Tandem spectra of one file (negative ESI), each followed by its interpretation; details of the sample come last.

Spectrum(id=1, selected_ion_mz=267.1600, precursor_charge="1-", collision_energy=27.5, mzs=[205.1595,223.1703,249.1494,267.1600], intensities=[12,100,7,63], assignment=["C14H21O- (loss of CH2O3)","C14H23O2- (loss of CO2)","C15H21O3- (loss of H2O)","precursor"])
Interpretation: Likely formula C15H24O4 ([M-H]-, ion C15H23O4-).

Spectrum(id=2, selected_ion_mz=259.1186, precursor_charge="1-", collision_energy=27.5, mzs=[59.0138,69.0345,71.0138,71.0502,72.9934,73.0295,75.0087,83.0502,85.0658,87.0448,96.9598,97.0294,97.0660,99.0453,100.0529,101.0607,109.0657,113.0610,115.0402,115.0763,120.0122,123.0817,125.0605,135.1177,141.0921,145.0504,169.1234,179.1074,185.0821,195.1027,197.1183,199.0977,213.1135,215.1288,241.1080,259.1185], intensities=[17,1,5,6,1,9,3,3,1,1,1,1,5,3,1,7,1,6,13,2,1,1,2,2,1,4,1,6,8,2,8,1,1,7,10,100], assignment=["C2H3O2-","C4H5O-","C3H3O2-","C4H7O-","C2HO3-","C3H5O2-","C2H3O3-","C5H7O-","C5H9O-","C4H7O2-","","C5H5O2-","C6H9O-","C5H7O2-","","C5H9O2-","C7H9O-","C6H9O2-","C5H7O3-","C6H11O2-","","C8H11O-","C7H9O2-","C10H15-","C8H13O2-","C6H9O4-","C10H17O2- (loss of C2H2O4)","C11H15O2- (loss of CH4O4)","C9H13O4- (loss of C3H6O2)","C11H15O3- (loss of CH2O2 + H2O)","C11H17O3- (loss of CH2O3)","C10H15O4- (loss of C2H4O2)","C11H17O4- (loss of CH2O2)","C11H19O4- (loss of CO2)","C12H17O5- (loss of H2O)","precursor"])
Interpretation: Ion formula C12H19O6-; adduct and structure open.

Spectrum(id=3, selected_ion_mz=259.1186, precursor_charge="1-", collision_energy=27.5, mzs=[59.0137,169.1234,171.1026,209.1184,213.1124,231.1236], intensities=[4,100,8,4,6,10], assignment=["","C10H17O2- (loss of C2H2O4)","C9H15O3- (loss of C3H4O3)","","","C11H19O5- (loss of CO)"])
Interpretation: Ion formula C12H19O6-; adduct and structure open.

Spectrum(id=4, selected_ion_mz=253.1445, precursor_charge="1-", collision_energy=27.5, mzs=[59.0137,65.0396,81.0348,83.0503,97.0662,110.0375,125.0972,163.1128,209.1183,235.1339,236.1372,253.1445], intensities=[11,57,6,16,5,3,43,4,77,100,4,9], assignment=["C2H3O2-","C5H5-","C5H5O-","C5H7O-","C6H9O-","","C8H13O-","C11H15O- (loss of C3H6O3)","C12H17O3- (loss of C2H4O)","C14H19O3- (loss of H2O)","","precursor"])
Interpretation: Ion formula C14H21O4-; adduct and structure open.

Spectrum(id=5, selected_ion_mz=275.2015, precursor_charge="1-", collision_energy=27.5, mzs=[59.0137,78.0890,116.9286,178.1133,231.2122,275.2015], intensities=[9,2,3,2,8,100], assignment=["C2H3O2-","","","","C17H27- (loss of CO2)","precursor"])
Interpretation: Ion formula C18H27O2-; adduct and structure open. Class: Fatty Acyls.

Spectrum(id=6, selected_ion_mz=267.1238, precursor_charge="1-", collision_energy=27.5, mzs=[59.0138,223.1340,267.1244], intensities=[100,45,4], assignment=["C2H3O2-","C13H19O3- (loss of CO2)","precursor"])
Interpretation: Likely formula C14H20O5 ([M-H]-, ion C14H19O5-).

Spectrum(id=7, selected_ion_mz=291.1964, precursor_charge="1-", collision_energy=27.5, mzs=[65.8916,69.9359,69.9470,148.0894,163.1125,165.1283,176.1200,215.1846,247.2064,248.2090,267.1629,273.1859,291.1965], intensities=[1,1,1,1,1,17,1,1,9,1,1,6,100], assignment=["","","","","C11H15O-","C11H17O-","","","C17H27O- (loss of CO2)","","","C18H25O2- (loss of H2O)","precursor"])
Interpretation: Ion formula C18H27O3-; adduct and structure open. Class: Fatty Acyls.

Spectrum(id=8, selected_ion_mz=275.2016, precursor_charge="1-", collision_energy=27.5, mzs=[66.0984,95.0573,116.9282,231.2118,232.2162,275.2019], intensities=[4,3,4,100,5,29], assignment=["","","","C17H27- (loss of CO2)","","precursor"])
Interpretation: Ion formula C18H27O2-; adduct and structure open.

Spectrum(id=9, selected_ion_mz=277.2170, precursor_charge="1-", collision_energy=27.5, mzs=[59.0138,75.9808,79.9572,121.0297,134.8943,185.1841,194.9273,194.9549,205.1602,214.2006,233.1545,275.2014,277.2169], intensities=[4,1,1,1,1,1,1,1,1,1,1,1,100], assignment=["C2H3O2-","","","C7H5O2-","","","","","C14H21O- (loss of C4H8O)","","C15H21O2- (loss of C3H8)","","precursor"])
Interpretation: Ion formula C18H29O2-; adduct and structure open.

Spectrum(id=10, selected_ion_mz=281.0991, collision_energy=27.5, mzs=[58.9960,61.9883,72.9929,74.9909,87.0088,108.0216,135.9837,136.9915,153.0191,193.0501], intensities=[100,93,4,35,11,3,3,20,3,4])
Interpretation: Unknown.

Spectrum(id=11, selected_ion_mz=255.1601, precursor_charge="1-", collision_energy=27.5, mzs=[52.9467,57.0344,59.0137,71.0138,72.0216,83.0502,111.0816,113.0969,129.0925,152.9172,155.0717,167.1443,175.1497,180.0798,183.1387,193.1595,194.9284,195.1389,198.0896,209.1536,211.1337,211.1695,213.1494,219.1393,219.8451,237.1132,237.1497,255.1601], intensities=[1,2,3,1,2,1,3,1,1,1,2,5,2,1,3,1,2,10,2,1,1,1,1,1,7,1,13,100], assignment=["","C3H5O-","C2H3O2-","C3H3O2-","","C5H7O-","C7H11O-","C7H13O-","C7H13O2-","","C8H11O3-","C11H19O- (loss of C3H4O3)","C13H19- (loss of CH4O4)","C10H12O3-•","C11H19O2- (loss of C3H4O2)","C13H21O- (loss of CH2O3)","","C12H19O2- (loss of C2H4O2)","C10H14O4-•","","C12H19O3- (loss of C2H4O)","","C12H21O3- (loss of C2H2O)","C14H19O2- (loss of 2 H2O)","","","C14H21O3- (loss of H2O)","precursor"])
Interpretation: Ion formula C14H23O4-; adduct and structure open. Class: Fatty Acyls.

Spectrum(id=12, selected_ion_mz=277.2170, precursor_charge="1-", collision_energy=27.5, mzs=[59.0138,71.0137,121.0893,275.0763,277.2171], intensities=[1,1,1,1,100], assignment=["C2H3O2-","C3H3O2-","","","precursor"])
Interpretation: Ion formula C18H29O2-; adduct and structure open.

Spectrum(id=13, selected_ion_mz=289.1809, precursor_charge="1-", collision_energy=27.5, mzs=[229.1593,257.1546,258.1579,289.1809], intensities=[3,8,1,100], assignment=["C16H21O- (loss of C2H4O2)","C17H21O2- (loss of CH4O)","","precursor"])
Interpretation: Ion formula C18H25O3-; adduct and structure open.

Spectrum(id=14, selected_ion_mz=281.1394, precursor_charge="1-", collision_energy=27.5, mzs=[55.0187,57.0345,59.0137,65.0396,71.0501,83.0502,87.0087,95.0501,96.9601,99.0088,111.0452,111.0815,117.0193,121.0659,123.0816,124.0529,134.0374,135.0816,137.0970,139.0766,145.0144,145.1020,151.0763,153.0918,163.0248,169.0875,169.1013,171.1179,189.1287,193.0503,201.1288,207.1387,219.1387,237.1495,238.1532,281.1392], intensities=[2,13,7,2,2,13,17,4,2,3,4,4,2,8,34,3,4,2,4,5,16,3,4,4,10,2,2,36,12,4,12,7,7,52,3,100], assignment=["C3H3O-","C3H5O-","C2H3O2-","","","C5H7O-","C3H3O3-","C6H7O-","","C4H3O3-","C6H7O2-","C7H11O-","C4H5O4-","C8H9O-","C8H11O-","","","","C9H13O-","C8H11O2-","C5H5O5-","C11H13-","C9H11O2-","C9H13O2-","","C9H13O3-","","C13H15-","C13H17O- (loss of C2H4O4)","C10H9O4- (loss of C5H12O)","C14H17O- (loss of CH4O4)","C13H19O2- (loss of C2H2O3)","C14H19O2- (loss of CH2O3)","C14H21O3- (loss of CO2)","","precursor"])
Interpretation: Likely formula C15H22O5 ([M-H]-, ion C15H21O5-). Class: Prenol lipids.
Chance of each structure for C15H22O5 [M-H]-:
CC(C=CC1(O)C2(C)COC1(C)CC(O)C2)=CC(=O)O: 0.43
CC(C=CC1CC2(CO2)CC(CC(=O)O)O1)=CCCO: 0.09
something else: 0.48

Spectrum(id=15, selected_ion_mz=255.1601, precursor_charge="1-", collision_energy=27.5, mzs=[193.1597,211.1704,212.1737,219.8456,237.1503,255.1602], intensities=[29,100,4,16,4,56], assignment=["C13H21O- (loss of CH2O3)","C13H23O2- (loss of CO2)","","","C14H21O3- (loss of H2O)","precursor"])
Interpretation: Ion formula C14H23O4-; adduct and structure open.

Spectrum(id=16, selected_ion_mz=253.1445, precursor_charge="1-", collision_energy=27.5, mzs=[57.0345,58.0062,59.0137,69.0346,71.0138,73.0295,83.0503,85.0298,89.0243,93.0347,95.0506,97.0660,101.0248,109.0662,111.0815,121.0295,121.1027,123.0817,127.0765,133.0301,135.0814,137.0241,137.0609,139.0767,141.0558,143.0713,155.0717,163.1127,173.1334,191.1439,193.0711,207.1389,209.1553,217.1232,235.1335,253.1446], intensities=[11,4,100,11,17,7,11,4,6,4,7,18,8,12,63,5,5,5,9,4,14,4,7,12,79,12,30,5,9,21,5,16,7,5,31,81], assignment=["C3H5O-","","C2H3O2-","C4H5O-","C3H3O2-","C3H5O2-","C5H7O-","","C3H5O3-","","C6H7O-","C6H9O-","C4H5O3-","C7H9O-","C7H11O-","C7H5O2-","C9H13-","C8H11O-","C7H11O2-","C8H5O2-","C9H11O-","C7H5O3-","C8H9O2-","C8H11O2-","C7H9O3-","C7H11O3-","C8H11O3- (loss of C6H10O)","C11H15O- (loss of C3H6O3)","C13H17- (loss of CH4O4)","C13H19O- (loss of CH2O3)","","C13H19O2- (loss of CH2O2)","C13H21O2- (loss of CO2)","C14H17O2- (loss of 2 H2O)","C14H19O3- (loss of H2O)","precursor"])
Interpretation: Ion formula C14H21O4-; adduct and structure open.

Spectrum(id=17, selected_ion_mz=277.2171, precursor_charge="1-", collision_energy=27.5, mzs=[64.9385,149.9189,206.9809,209.2213,211.2260,231.2128,233.2272,247.2068,277.2171], intensities=[5,6,5,5,5,25,56,11,100], assignment=["","","","","","C17H27- (loss of CH2O2)","C17H29- (loss of CO2)","C17H27O- (loss of CH2O)","precursor"])
Interpretation: Ion formula C18H29O2-; adduct and structure open.

Spectrum(id=18, selected_ion_mz=271.1552, precursor_charge="1-", collision_energy=27.5, mzs=[59.0138,99.0451,108.0218,171.1027,183.1389,193.1237,209.1547,211.1339,212.1380,253.1446,271.1552], intensities=[34,7,6,4,9,3,50,83,4,7,100], assignment=["C2H3O2-","C5H7O2-","","C9H15O3-","C11H19O2- (loss of C3H4O3)","","C13H21O2- (loss of CH2O3)","C12H19O3- (loss of C2H4O2)","","C14H21O4- (loss of H2O)","precursor"])
Interpretation: Ion formula C14H23O5-; adduct and structure open.

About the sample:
Study organism: Rostellularia procumbens
Acquired on: Q Exactive
Data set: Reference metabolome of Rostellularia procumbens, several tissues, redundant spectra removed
